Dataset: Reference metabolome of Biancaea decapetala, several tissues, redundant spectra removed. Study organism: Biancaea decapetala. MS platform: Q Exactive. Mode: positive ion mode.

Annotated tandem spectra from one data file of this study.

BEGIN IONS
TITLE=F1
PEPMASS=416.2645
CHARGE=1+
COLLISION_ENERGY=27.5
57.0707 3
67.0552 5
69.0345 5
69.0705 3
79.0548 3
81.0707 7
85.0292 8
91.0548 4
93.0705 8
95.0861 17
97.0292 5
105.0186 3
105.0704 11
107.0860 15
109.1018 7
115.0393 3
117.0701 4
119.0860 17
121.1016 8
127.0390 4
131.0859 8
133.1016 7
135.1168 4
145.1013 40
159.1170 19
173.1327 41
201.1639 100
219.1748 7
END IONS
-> Likely formula C21H34O7 ([M+NH4]+, ion C21H38NO7+). (p = 0.97).
Fragment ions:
- 219.1748 C15H23O+
- 201.1639 C15H21+
- 173.1327 C13H17+
- 159.1170 C12H15+
- 145.1013 C11H13+
- 133.1016 C10H13+
- 131.0859 C10H11+
- 121.1016 C9H13+
- 119.0860 C9H11+
- 109.1018 C8H13+
- 107.0860 C8H11+
- 105.0704 C8H9+
- 97.0292 C5H5O2+
- 95.0861 C7H11+
- 93.0705 C7H9+
- 85.0292 C4H5O2+
- 81.0707 C6H9+
- 69.0345 C4H5O+
- 67.0552 C5H7+

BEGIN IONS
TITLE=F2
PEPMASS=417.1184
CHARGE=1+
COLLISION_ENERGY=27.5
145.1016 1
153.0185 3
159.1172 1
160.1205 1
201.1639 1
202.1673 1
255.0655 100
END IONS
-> Likely formula C21H20O9 ([M+H]+, ion C21H21O9+). Likely class: Flavonoids. (p = 0.98).
Fragment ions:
- 255.0655 C15H11O4+
Chance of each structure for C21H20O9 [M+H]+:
- O=c1cc(-c2ccccc2)oc2cc(OC3OC(CO)C(O)C(O)C3O)cc(O)c12, p=43%
- not listed, p=57%

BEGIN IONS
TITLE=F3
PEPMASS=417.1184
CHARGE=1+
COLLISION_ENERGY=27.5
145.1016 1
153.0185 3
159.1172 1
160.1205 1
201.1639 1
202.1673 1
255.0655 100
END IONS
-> Likely formula C21H20O9 ([M+H]+, ion C21H21O9+). Likely class: Flavonoids. (p = 0.98).
Fragment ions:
- 255.0655 C15H11O4+
Chance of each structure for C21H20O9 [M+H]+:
- O=c1cc(-c2ccccc2)oc2cc(OC3OC(CO)C(O)C(O)C3O)cc(O)c12, p=43%
- not listed, p=57%

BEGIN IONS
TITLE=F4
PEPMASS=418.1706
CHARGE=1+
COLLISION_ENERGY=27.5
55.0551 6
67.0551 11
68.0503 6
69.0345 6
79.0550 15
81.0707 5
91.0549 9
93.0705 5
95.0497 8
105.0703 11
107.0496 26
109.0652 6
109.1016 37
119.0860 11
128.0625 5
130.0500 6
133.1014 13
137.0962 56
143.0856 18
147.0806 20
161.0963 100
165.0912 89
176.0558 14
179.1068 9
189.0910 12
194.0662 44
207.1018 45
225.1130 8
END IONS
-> Best ion formula, uncertain: C18H28NO10+. (p = 0.90).
Fragment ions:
- 225.1130 C12H17O4+
- 207.1018 C12H15O3+
- 194.0662 C6H12NO6+
- 189.0910 C12H13O2+
- 179.1068 C11H15O2+
- 176.0558 C6H10NO5+
- 165.0912 C10H13O2+
- 161.0963 C11H13O+
- 147.0806 C10H11O+
- 143.0856 C11H11+
- 137.0962 C9H13O+
- 133.1014 C10H13+
- 119.0860 C9H11+
- 109.1016 C8H13+
- 109.0652 C7H9O+
- 107.0496 C7H7O+
- 105.0703 C8H9+
- 95.0497 C6H7O+
- 93.0705 C7H9+
- 91.0549 C7H7+
- 81.0707 C6H9+
- 79.0550 C6H7+
- 69.0345 C4H5O+
- 67.0551 C5H7+
- 55.0551 C4H7+

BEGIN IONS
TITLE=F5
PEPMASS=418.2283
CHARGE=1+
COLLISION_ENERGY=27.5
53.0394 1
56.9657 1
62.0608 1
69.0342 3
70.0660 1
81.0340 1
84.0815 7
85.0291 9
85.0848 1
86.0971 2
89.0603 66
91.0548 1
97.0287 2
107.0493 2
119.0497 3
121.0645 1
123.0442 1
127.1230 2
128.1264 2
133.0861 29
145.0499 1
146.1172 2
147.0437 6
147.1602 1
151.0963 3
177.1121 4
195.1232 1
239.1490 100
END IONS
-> Likely formula C16H32O11 ([M+NH4]+, ion C16H36NO11+). Likely class: Organooxygen compounds. (p = 0.98).
Fragment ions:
- 239.1490 C10H23O6+
- 177.1121 C8H17O4+
- 147.0437 C9H7O2+
- 133.0861 C6H13O3+
- 89.0603 C4H9O2+
- 85.0291 C4H5O2+
Chance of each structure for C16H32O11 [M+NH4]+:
- OCCOCCOCCOCCOCCOC1OC(CO)C(O)C(O)C1O (in silico), p=20%
- not listed, p=80%

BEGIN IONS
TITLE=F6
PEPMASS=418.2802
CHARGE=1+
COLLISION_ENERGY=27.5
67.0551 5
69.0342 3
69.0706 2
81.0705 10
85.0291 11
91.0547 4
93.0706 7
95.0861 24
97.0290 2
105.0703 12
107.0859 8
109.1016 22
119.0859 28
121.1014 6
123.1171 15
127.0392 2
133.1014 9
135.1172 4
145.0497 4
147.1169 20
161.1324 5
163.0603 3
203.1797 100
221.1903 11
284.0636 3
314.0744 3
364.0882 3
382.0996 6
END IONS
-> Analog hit: 2-(hydroxymethyl)-6-[4-(hydroxymethyl)-1-propan-2-ylcyclohex-3-en-1-yl]oxyoxane-3,4,5-triol | CC(C)C1(OC2OC(CO)C(O)C(O)C2O)CC=C(CO)CC1 | [M+NH4]+ | delta +68.0626 | +C5H8. Ion C21H40NO7+, neutral C21H36O7. The formula is firmer than the structure.
Fragment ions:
- 221.1903 C15H25O+
- 203.1797 C15H23+
- 163.0603 C6H11O5+
- 161.1324 C12H17+
- 147.1169 C11H15+
- 145.0497 C6H9O4+
- 135.1172 C10H15+
- 133.1014 C10H13+
- 127.0392 C6H7O3+
- 123.1171 C9H15+
- 121.1014 C9H13+
- 119.0859 C9H11+
- 109.1016 C8H13+
- 107.0859 C8H11+
- 105.0703 C8H9+
- 97.0290 C5H5O2+
- 95.0861 C7H11+
- 93.0706 C7H9+
- 91.0547 C7H7+
- 85.0291 C4H5O2+
- 81.0705 C6H9+
- 69.0706 C5H9+
- 69.0342 C4H5O+
- 67.0551 C5H7+

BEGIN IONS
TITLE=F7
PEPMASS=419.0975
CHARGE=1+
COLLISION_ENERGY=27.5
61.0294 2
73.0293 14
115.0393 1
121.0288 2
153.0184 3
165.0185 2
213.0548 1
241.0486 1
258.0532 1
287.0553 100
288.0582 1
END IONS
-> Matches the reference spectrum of Kaempferol-3-O-arabinoside. Formula C20H18O10, ion [M+H]+, structure O=c1c(OC2OCC(O)C(O)C2O)c(-c2ccc(O)cc2)oc2cc(O)cc(O)c12. A positional isomer or stereoisomer could give the same spectrum. Compound class: Phenylpropanoids and polyketides > Flavonoids.
Fragment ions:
- 287.0553 C15H11O6+
- 213.0548 C13H9O3+
- 165.0185 C8H5O4+
- 153.0184 C7H5O4+
- 121.0288 C7H5O2+
- 115.0393 C5H7O3+
- 73.0293 C3H5O2+

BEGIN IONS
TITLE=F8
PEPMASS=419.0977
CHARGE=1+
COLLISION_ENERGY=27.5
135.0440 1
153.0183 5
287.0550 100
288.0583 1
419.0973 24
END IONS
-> The ion is C20H19O10+. Likely class: Flavonoids. (p = 1.00).
Fragment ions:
- 419.0973 C20H19O10+ precursor
- 287.0550 C15H11O6+
- 153.0183 C7H5O4+

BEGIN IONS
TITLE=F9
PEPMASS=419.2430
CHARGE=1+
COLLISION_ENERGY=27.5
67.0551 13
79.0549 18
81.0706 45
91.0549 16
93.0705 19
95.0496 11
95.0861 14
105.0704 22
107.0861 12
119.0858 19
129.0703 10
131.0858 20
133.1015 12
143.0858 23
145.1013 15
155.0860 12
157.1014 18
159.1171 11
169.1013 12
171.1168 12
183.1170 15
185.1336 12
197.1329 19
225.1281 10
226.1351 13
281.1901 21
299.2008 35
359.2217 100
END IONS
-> The ion is C24H35O6+. (p = 0.99).
Fragment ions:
- 359.2217 C22H31O4+
- 299.2008 C20H27O2+
- 281.1901 C20H25O+
- 226.1351 C16H18O+•
- 225.1281 C16H17O+
- 197.1329 C15H17+
- 185.1336 C14H17+
- 183.1170 C14H15+
- 171.1168 C13H15+
- 169.1013 C13H13+
- 159.1171 C12H15+
- 157.1014 C12H13+
- 155.0860 C12H11+
- 145.1013 C11H13+
- 143.0858 C11H11+
- 133.1015 C10H13+
- 131.0858 C10H11+
- 129.0703 C10H9+
- 119.0858 C9H11+
- 107.0861 C8H11+
- 105.0704 C8H9+
- 95.0861 C7H11+
- 95.0496 C6H7O+
- 93.0705 C7H9+
- 91.0549 C7H7+
- 81.0706 C6H9+
- 79.0549 C6H7+
- 67.0551 C5H7+

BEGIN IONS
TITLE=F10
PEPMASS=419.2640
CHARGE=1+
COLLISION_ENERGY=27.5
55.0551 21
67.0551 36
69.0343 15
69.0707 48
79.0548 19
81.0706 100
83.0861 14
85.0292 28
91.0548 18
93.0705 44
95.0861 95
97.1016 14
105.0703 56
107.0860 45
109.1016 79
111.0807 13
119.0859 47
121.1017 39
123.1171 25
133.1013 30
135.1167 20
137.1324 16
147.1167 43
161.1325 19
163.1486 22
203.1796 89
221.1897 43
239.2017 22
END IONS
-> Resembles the [M+H]+ spectrum of Linarionoside B (CC1=C(CCC(C)OC2OC(CO)C(O)C(O)C2O)C(C)(C)CC(O)C1, m/z 375.2377); the precursor differs by +C2H4O. So [M+H]+ of C21H38O8. The formula is firmer than the structure.
Fragment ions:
- 221.1897 C15H25O+
- 137.1324 C10H17+
- 135.1167 C10H15+
- 133.1013 C10H13+
- 123.1171 C9H15+
- 121.1017 C9H13+
- 119.0859 C9H11+
- 111.0807 C7H11O+
- 109.1016 C8H13+
- 107.0860 C8H11+
- 105.0703 C8H9+
- 97.1016 C7H13+
- 95.0861 C7H11+
- 93.0705 C7H9+
- 91.0548 C7H7+
- 85.0292 C4H5O2+
- 83.0861 C6H11+
- 81.0706 C6H9+
- 79.0548 C6H7+
- 69.0707 C5H9+
- 69.0343 C4H5O+
- 67.0551 C5H7+
- 55.0551 C4H7+

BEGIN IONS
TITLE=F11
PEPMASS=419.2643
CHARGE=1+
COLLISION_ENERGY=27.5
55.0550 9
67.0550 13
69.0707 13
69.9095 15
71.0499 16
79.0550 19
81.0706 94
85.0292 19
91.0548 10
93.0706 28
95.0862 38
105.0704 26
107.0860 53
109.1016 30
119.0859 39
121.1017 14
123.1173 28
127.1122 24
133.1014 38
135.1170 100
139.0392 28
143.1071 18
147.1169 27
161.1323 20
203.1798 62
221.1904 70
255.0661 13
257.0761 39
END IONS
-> Likely formula C21H38O8 ([M+H]+, ion C21H39O8+). (p = 0.93).
Fragment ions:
- 221.1904 C15H25O+
- 203.1798 C15H23+
- 161.1323 C12H17+
- 147.1169 C11H15+
- 143.1071 C8H15O2+
- 139.0392 C7H7O3+
- 135.1170 C10H15+
- 133.1014 C10H13+
- 127.1122 C8H15O+
- 123.1173 C9H15+
- 121.1017 C9H13+
- 119.0859 C9H11+
- 109.1016 C8H13+
- 107.0860 C8H11+
- 105.0704 C8H9+
- 95.0862 C7H11+
- 93.0706 C7H9+
- 91.0548 C7H7+
- 85.0292 C4H5O2+
- 81.0706 C6H9+
- 79.0550 C6H7+
- 71.0499 C4H7O+
- 69.0707 C5H9+
- 67.0550 C5H7+
- 55.0550 C4H7+

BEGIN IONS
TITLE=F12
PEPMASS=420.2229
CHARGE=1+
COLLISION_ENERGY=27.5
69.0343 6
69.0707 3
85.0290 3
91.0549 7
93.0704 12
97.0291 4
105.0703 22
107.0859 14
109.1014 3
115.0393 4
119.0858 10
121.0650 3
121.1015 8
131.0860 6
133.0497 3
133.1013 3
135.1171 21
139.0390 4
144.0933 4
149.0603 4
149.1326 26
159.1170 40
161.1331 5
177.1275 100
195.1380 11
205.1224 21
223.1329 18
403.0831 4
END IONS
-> Likely formula C19H30O9 ([M+NH4]+, ion C19H34NO9+). (p = 0.96).
Fragment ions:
- 223.1329 C13H19O3+
- 205.1224 C13H17O2+
- 195.1380 C12H19O2+
- 177.1275 C12H17O+
- 161.1331 C12H17+
- 159.1170 C12H15+
- 149.1326 C11H17+
- 139.0390 C7H7O3+
- 135.1171 C10H15+
- 131.0860 C10H11+
- 121.1015 C9H13+
- 119.0858 C9H11+
- 115.0393 C5H7O3+
- 107.0859 C8H11+
- 105.0703 C8H9+
- 97.0291 C5H5O2+
- 93.0704 C7H9+
- 91.0549 C7H7+
- 69.0343 C4H5O+

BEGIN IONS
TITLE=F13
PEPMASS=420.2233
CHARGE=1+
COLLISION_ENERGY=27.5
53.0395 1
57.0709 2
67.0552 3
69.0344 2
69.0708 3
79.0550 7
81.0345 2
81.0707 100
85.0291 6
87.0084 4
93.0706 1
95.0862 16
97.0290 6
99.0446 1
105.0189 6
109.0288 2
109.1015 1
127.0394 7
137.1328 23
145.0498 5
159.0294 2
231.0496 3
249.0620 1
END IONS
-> Likely formula C19H30O9 ([M+NH4]+, ion C19H34NO9+). (p = 0.98).
Fragment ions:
- 145.0498 C6H9O4+
- 137.1328 C10H17+
- 127.0394 C6H7O3+
- 105.0189 C3H5O4+
- 97.0290 C5H5O2+
- 95.0862 C7H11+
- 85.0291 C4H5O2+
- 81.0707 C6H9+
- 79.0550 C6H7+
Chance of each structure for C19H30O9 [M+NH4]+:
- C=CC(C)(CCC=C(C)C)OC1OC(COC(=O)CC(=O)O)C(O)C(O)C1O, p=44%
- CC(C)=CCCC(C)=CCOC1OC(COC(=O)CC(=O)O)C(O)C(O)C1O, p=33%
- not listed, p=23%

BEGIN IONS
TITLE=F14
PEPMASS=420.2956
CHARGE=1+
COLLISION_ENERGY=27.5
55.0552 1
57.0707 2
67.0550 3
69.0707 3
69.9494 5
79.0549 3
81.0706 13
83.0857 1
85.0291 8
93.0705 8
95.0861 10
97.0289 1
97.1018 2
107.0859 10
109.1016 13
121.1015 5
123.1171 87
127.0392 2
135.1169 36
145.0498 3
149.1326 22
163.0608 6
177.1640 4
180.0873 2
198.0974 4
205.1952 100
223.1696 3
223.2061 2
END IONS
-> Likely formula C21H38O7 ([M+NH4]+, ion C21H42NO7+). (p = 0.97).
Fragment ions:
- 205.1952 C15H25+
- 198.0974 C6H16NO6+
- 163.0608 C6H11O5+
- 149.1326 C11H17+
- 135.1169 C10H15+
- 123.1171 C9H15+
- 121.1015 C9H13+
- 109.1016 C8H13+
- 107.0859 C8H11+
- 95.0861 C7H11+
- 93.0705 C7H9+
- 85.0291 C4H5O2+
- 81.0706 C6H9+

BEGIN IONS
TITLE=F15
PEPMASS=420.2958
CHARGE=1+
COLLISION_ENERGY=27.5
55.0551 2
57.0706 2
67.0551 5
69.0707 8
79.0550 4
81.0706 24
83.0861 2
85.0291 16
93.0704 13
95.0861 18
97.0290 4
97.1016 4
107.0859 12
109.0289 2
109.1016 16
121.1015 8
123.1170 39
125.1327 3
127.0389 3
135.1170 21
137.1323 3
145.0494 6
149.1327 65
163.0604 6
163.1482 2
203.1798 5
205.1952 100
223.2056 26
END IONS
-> Likely formula C21H38O7 ([M+NH4]+, ion C21H42NO7+). (p = 0.97).
Fragment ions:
- 223.2056 C15H27O+
- 205.1952 C15H25+
- 203.1798 C15H23+
- 163.0604 C6H11O5+
- 149.1327 C11H17+
- 145.0494 C6H9O4+
- 135.1170 C10H15+
- 123.1170 C9H15+
- 121.1015 C9H13+
- 109.1016 C8H13+
- 107.0859 C8H11+
- 95.0861 C7H11+
- 93.0704 C7H9+
- 85.0291 C4H5O2+
- 81.0706 C6H9+
- 69.0707 C5H9+
- 67.0551 C5H7+

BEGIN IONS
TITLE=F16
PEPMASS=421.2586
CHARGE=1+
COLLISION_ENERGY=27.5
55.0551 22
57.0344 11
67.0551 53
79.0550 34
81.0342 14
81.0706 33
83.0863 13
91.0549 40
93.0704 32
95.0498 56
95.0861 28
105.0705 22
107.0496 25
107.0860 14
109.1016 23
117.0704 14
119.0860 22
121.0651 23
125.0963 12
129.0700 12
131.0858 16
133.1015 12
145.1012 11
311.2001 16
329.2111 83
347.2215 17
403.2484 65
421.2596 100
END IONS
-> The ion is C24H37O6+. (p = 0.99).
Fragment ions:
- 421.2596 C24H37O6+ precursor
- 403.2484 C24H35O5+
- 347.2215 C21H31O4+
- 329.2111 C21H29O3+
- 311.2001 C21H27O2+
- 145.1012 C11H13+
- 133.1015 C10H13+
- 131.0858 C10H11+
- 129.0700 C10H9+
- 125.0963 C8H13O+
- 121.0651 C8H9O+
- 119.0860 C9H11+
- 117.0704 C9H9+
- 109.1016 C8H13+
- 107.0860 C8H11+
- 107.0496 C7H7O+
- 105.0705 C8H9+
- 95.0861 C7H11+
- 95.0498 C6H7O+
- 93.0704 C7H9+
- 91.0549 C7H7+
- 83.0863 C6H11+
- 81.0706 C6H9+
- 81.0342 C5H5O+
- 79.0550 C6H7+
- 67.0551 C5H7+
- 57.0344 C3H5O+
- 55.0551 C4H7+

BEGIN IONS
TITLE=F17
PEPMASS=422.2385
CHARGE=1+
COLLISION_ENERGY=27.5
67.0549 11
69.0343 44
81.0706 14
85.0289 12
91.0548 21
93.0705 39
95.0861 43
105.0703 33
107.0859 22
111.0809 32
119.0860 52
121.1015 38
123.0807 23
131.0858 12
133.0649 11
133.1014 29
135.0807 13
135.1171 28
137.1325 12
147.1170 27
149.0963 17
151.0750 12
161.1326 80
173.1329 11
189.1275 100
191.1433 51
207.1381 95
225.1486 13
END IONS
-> Likely formula C19H32O9 ([M+NH4]+, ion C19H36NO9+). (p = 0.98).
Fragment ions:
- 225.1486 C13H21O3+
- 207.1381 C13H19O2+
- 191.1433 C13H19O+
- 189.1275 C13H17O+
- 173.1329 C13H17+
- 161.1326 C12H17+
- 151.0750 C9H11O2+
- 149.0963 C10H13O+
- 147.1170 C11H15+
- 137.1325 C10H17+
- 135.1171 C10H15+
- 135.0807 C9H11O+
- 133.1014 C10H13+
- 133.0649 C9H9O+
- 131.0858 C10H11+
- 123.0807 C8H11O+
- 121.1015 C9H13+
- 119.0860 C9H11+
- 111.0809 C7H11O+
- 107.0859 C8H11+
- 105.0703 C8H9+
- 95.0861 C7H11+
- 93.0705 C7H9+
- 91.0548 C7H7+
- 85.0289 C4H5O2+
- 81.0706 C6H9+
- 69.0343 C4H5O+
- 67.0549 C5H7+

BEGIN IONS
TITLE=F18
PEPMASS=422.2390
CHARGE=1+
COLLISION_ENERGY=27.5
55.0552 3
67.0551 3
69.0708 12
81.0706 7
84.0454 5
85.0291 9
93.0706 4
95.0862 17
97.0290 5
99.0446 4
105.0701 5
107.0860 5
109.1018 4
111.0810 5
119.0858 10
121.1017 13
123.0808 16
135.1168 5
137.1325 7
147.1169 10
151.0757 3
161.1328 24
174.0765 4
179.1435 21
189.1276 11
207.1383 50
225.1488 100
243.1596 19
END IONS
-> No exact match. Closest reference: a known compound, CC1=C(COC2OC(CO)C(O)C(O)C2O)C(C(CO)C(=O)O)CC1 ([M+NH4]+ 380.1915), shifted by +42.0470 (+C3H6). Ion C19H36NO9+, neutral C19H32O9. The formula is firmer than the structure.
Fragment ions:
- 225.1488 C13H21O3+
- 207.1383 C13H19O2+
- 189.1276 C13H17O+
- 179.1435 C12H19O+
- 161.1328 C12H17+
- 147.1169 C11H15+
- 137.1325 C10H17+
- 135.1168 C10H15+
- 123.0808 C8H11O+
- 121.1017 C9H13+
- 119.0858 C9H11+
- 109.1018 C8H13+
- 107.0860 C8H11+
- 105.0701 C8H9+
- 95.0862 C7H11+
- 93.0706 C7H9+
- 67.0551 C5H7+

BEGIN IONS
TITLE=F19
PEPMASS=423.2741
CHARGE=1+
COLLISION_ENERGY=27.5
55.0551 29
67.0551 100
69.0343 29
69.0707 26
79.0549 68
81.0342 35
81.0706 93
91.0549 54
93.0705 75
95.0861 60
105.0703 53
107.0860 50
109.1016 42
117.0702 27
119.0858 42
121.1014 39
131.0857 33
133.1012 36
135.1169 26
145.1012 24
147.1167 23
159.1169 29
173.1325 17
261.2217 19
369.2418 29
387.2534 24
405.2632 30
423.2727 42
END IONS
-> The ion is C24H39O6+. (p = 0.99).
Fragment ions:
- 423.2727 C24H39O6+ precursor
- 405.2632 C24H37O5+
- 387.2534 C24H35O4+
- 261.2217 C18H29O+
- 173.1325 C13H17+
- 159.1169 C12H15+
- 147.1167 C11H15+
- 145.1012 C11H13+
- 135.1169 C10H15+
- 133.1012 C10H13+
- 131.0857 C10H11+
- 121.1014 C9H13+
- 119.0858 C9H11+
- 117.0702 C9H9+
- 109.1016 C8H13+
- 107.0860 C8H11+
- 105.0703 C8H9+
- 95.0861 C7H11+
- 93.0705 C7H9+
- 91.0549 C7H7+
- 81.0706 C6H9+
- 81.0342 C5H5O+
- 79.0549 C6H7+
- 69.0707 C5H9+
- 69.0343 C4H5O+
- 67.0551 C5H7+
- 55.0551 C4H7+

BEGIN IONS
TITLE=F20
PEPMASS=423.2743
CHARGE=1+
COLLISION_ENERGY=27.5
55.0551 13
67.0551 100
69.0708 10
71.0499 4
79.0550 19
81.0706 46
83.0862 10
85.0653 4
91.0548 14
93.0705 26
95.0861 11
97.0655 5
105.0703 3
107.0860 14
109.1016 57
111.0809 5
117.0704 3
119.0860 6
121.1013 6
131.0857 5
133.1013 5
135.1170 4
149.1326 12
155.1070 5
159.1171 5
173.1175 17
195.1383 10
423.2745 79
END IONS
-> The ion is C24H39O6+. (p = 0.98).
Fragment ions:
- 423.2745 C24H39O6+ precursor
- 195.1383 C12H19O2+
- 173.1175 C9H17O3+
- 159.1171 C12H15+
- 155.1070 C9H15O2+
- 149.1326 C11H17+
- 135.1170 C10H15+
- 133.1013 C10H13+
- 131.0857 C10H11+
- 121.1013 C9H13+
- 119.0860 C9H11+
- 111.0809 C7H11O+
- 109.1016 C8H13+
- 107.0860 C8H11+
- 97.0655 C6H9O+
- 95.0861 C7H11+
- 93.0705 C7H9+
- 91.0548 C7H7+
- 85.0653 C5H9O+
- 83.0862 C6H11+
- 81.0706 C6H9+
- 79.0550 C6H7+
- 71.0499 C4H7O+
- 69.0708 C5H9+
- 67.0551 C5H7+
- 55.0551 C4H7+

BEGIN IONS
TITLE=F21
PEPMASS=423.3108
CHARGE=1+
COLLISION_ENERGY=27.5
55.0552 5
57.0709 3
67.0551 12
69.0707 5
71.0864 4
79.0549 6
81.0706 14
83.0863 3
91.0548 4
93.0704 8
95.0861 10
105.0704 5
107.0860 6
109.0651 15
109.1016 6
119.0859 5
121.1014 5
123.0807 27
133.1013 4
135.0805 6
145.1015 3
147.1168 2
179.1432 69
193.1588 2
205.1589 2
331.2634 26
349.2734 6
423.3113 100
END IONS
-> Likely formula C25H42O5 ([M+H]+, ion C25H43O5+). (p = 0.83).
Fragment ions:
- 423.3113 C25H43O5+ precursor
- 349.2734 C22H37O3+
- 331.2634 C22H35O2+
- 179.1432 C12H19O+
- 145.1015 C11H13+
- 135.0805 C9H11O+
- 133.1013 C10H13+
- 123.0807 C8H11O+
- 121.1014 C9H13+
- 119.0859 C9H11+
- 109.1016 C8H13+
- 109.0651 C7H9O+
- 107.0860 C8H11+
- 105.0704 C8H9+
- 95.0861 C7H11+
- 93.0704 C7H9+
- 91.0548 C7H7+
- 83.0863 C6H11+
- 81.0706 C6H9+
- 79.0549 C6H7+
- 71.0864 C5H11+
- 69.0707 C5H9+
- 67.0551 C5H7+
- 57.0709 C4H9+
- 55.0552 C4H7+
Chance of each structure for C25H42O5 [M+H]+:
- CCCCCc1oc(C=CCCCCCCCCC(=O)OCC(O)CO)c(C)c1C (in silico), p=16%
- not listed, p=84%

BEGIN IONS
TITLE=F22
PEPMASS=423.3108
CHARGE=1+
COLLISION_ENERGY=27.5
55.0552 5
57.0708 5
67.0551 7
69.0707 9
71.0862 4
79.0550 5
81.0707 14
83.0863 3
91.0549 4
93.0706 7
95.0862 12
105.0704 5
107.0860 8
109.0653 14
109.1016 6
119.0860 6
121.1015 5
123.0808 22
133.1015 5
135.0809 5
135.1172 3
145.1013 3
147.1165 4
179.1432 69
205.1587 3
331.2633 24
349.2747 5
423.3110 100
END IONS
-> Likely formula C25H42O5 ([M+H]+, ion C25H43O5+). (p = 0.82).
Fragment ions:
- 423.3110 C25H43O5+ precursor
- 349.2747 C22H37O3+
- 331.2633 C22H35O2+
- 205.1587 C14H21O+
- 179.1432 C12H19O+
- 147.1165 C11H15+
- 145.1013 C11H13+
- 135.1172 C10H15+
- 135.0809 C9H11O+
- 133.1015 C10H13+
- 123.0808 C8H11O+
- 121.1015 C9H13+
- 119.0860 C9H11+
- 109.1016 C8H13+
- 109.0653 C7H9O+
- 107.0860 C8H11+
- 105.0704 C8H9+
- 95.0862 C7H11+
- 93.0706 C7H9+
- 91.0549 C7H7+
- 83.0863 C6H11+
- 81.0707 C6H9+
- 79.0550 C6H7+
- 71.0862 C5H11+
- 69.0707 C5H9+
- 67.0551 C5H7+
- 57.0708 C4H9+
- 55.0552 C4H7+
Chance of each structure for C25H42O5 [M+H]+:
- CCCCCc1oc(C=CCCCCCCCCC(=O)OCC(O)CO)c(C)c1C (in silico), p=16%
- not listed, p=84%
